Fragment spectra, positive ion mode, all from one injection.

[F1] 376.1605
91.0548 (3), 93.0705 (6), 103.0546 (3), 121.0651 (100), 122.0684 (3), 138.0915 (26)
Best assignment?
Ion formula probably C16H26NO9+. Confidence 0.57. Energy setting: 27.5.
Peaks:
- 138.0915 C8H12NO+
- 121.0651 C8H9O+
- 93.0705 C7H9+

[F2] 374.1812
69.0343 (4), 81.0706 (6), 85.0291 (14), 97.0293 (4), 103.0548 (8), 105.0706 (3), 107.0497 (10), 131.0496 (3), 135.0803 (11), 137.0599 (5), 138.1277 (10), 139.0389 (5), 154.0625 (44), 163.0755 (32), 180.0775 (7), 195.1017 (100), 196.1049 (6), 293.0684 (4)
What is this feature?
Likely formula C17H24O8 ([M+NH4]+, ion C17H28NO8+). Class: Organooxygen compounds. Confidence 0.97. Energy setting: 27.5.
Peaks:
- 195.1017 C11H15O3+
- 163.0755 C10H11O2+
- 154.0625 C8H10O3+•
- 139.0389 C7H7O3+
- 137.0599 C8H9O2+
- 135.0803 C9H11O+
- 107.0497 C7H7O+
- 103.0548 C8H7+
- 85.0291 C4H5O2+
- 81.0706 C6H9+

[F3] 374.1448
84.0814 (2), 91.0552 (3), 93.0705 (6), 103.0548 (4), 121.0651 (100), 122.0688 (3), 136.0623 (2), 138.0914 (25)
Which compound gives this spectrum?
Ion formula C16H24NO9+; adduct and structure open. Confidence 0.99. Energy setting: 27.5.
Peaks:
- 138.0914 C8H12NO+
- 121.0651 C8H9O+
- 93.0705 C7H9+

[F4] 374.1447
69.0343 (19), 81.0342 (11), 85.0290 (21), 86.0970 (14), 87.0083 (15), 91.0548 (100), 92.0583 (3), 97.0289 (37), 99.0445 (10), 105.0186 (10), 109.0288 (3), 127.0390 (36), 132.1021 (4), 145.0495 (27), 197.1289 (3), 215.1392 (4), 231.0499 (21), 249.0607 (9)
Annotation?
Ion formula C16H24NO9+; adduct and structure open. Class: Organooxygen compounds. Confidence 1.00. Energy setting: 27.5.
Peaks:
- 249.0607 C9H13O8+
- 231.0499 C9H11O7+
- 145.0495 C6H9O4+
- 127.0390 C6H7O3+
- 105.0186 C3H5O4+
- 99.0445 C5H7O2+
- 97.0289 C5H5O2+
- 91.0548 C7H7+
- 87.0083 C3H3O3+
- 85.0290 C4H5O2+
- 81.0342 C5H5O+
- 69.0343 C4H5O+

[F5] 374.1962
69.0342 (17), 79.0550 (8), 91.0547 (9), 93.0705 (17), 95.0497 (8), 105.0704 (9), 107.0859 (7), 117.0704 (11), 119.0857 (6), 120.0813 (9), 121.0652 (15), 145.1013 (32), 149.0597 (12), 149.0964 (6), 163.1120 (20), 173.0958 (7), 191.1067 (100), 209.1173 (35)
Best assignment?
Ion formula C21H28NO5+; adduct and structure open. Class: Carboxylic acids and derivatives. Confidence 0.99. Energy setting: 27.5.
Peaks:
- 209.1173 C12H17O3+
- 191.1067 C12H15O2+
- 173.0958 C12H13O+
- 163.1120 C11H15O+
- 149.0964 C10H13O+
- 149.0597 C9H9O2+
- 145.1013 C11H13+
- 121.0652 C8H9O+
- 120.0813 C8H10N+
- 119.0857 C9H11+
- 117.0704 C9H9+
- 107.0859 C8H11+
- 105.0704 C8H9+
- 95.0497 C6H7O+
- 93.0705 C7H9+
- 91.0547 C7H7+
- 79.0550 C6H7+
- 69.0342 C4H5O+

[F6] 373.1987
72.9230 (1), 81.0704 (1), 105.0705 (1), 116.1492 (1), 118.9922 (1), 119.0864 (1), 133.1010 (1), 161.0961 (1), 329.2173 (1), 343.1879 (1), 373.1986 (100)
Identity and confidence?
Ion formula C20H30NaO5+; adduct and structure open. Confidence 0.91. Energy setting: 27.5.
Peaks:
- 373.1986 C20H30NaO5+ (precursor)
- 343.1879 C19H28NaO4+ (loss of CH2O)
- 161.0961 C11H13O+
- 133.1010 C10H13+
- 119.0864 C9H11+
- 105.0705 C8H9+
- 81.0704 C6H9+

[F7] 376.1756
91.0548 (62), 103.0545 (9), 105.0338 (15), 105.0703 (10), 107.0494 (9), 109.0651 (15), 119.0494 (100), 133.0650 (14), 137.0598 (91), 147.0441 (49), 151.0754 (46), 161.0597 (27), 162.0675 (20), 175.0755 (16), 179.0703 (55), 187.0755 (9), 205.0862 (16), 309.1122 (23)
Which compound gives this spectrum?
Ion formula C20H26NO6+; adduct and structure open. Confidence 1.00. Energy setting: 27.5.
Peaks:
- 309.1122 C19H17O4+ (loss of CH9NO2)
- 205.0862 C12H13O3+
- 187.0755 C12H11O2+
- 179.0703 C10H11O3+
- 175.0755 C11H11O2+
- 162.0675 C10H10O2+•
- 161.0597 C10H9O2+
- 151.0754 C9H11O2+
- 147.0441 C9H7O2+
- 137.0598 C8H9O2+
- 133.0650 C9H9O+
- 119.0494 C8H7O+
- 109.0651 C7H9O+
- 107.0494 C7H7O+
- 105.0703 C8H9+
- 105.0338 C7H5O+
- 103.0545 C8H7+
- 91.0548 C7H7+

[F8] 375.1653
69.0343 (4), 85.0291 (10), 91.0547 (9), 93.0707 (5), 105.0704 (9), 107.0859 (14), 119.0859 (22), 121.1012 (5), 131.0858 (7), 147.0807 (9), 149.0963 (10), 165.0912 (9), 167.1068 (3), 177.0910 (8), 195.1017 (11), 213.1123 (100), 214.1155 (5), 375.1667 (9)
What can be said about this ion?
Likely formula C17H26O9 ([M+H]+, ion C17H27O9+). Confidence 0.97. Energy setting: 27.5.
Peaks:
- 375.1667 C17H27O9+ (precursor)
- 213.1123 C11H17O4+
- 195.1017 C11H15O3+
- 177.0910 C11H13O2+
- 165.0912 C10H13O2+
- 149.0963 C10H13O+
- 147.0807 C10H11O+
- 131.0858 C10H11+
- 121.1012 C9H13+
- 119.0859 C9H11+
- 107.0859 C8H11+
- 105.0704 C8H9+
- 93.0707 C7H9+
- 91.0547 C7H7+
- 85.0291 C4H5O2+

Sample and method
Source given for the study: Sagittaria trifolia
Mass spectrometer: Q Exactive
Title: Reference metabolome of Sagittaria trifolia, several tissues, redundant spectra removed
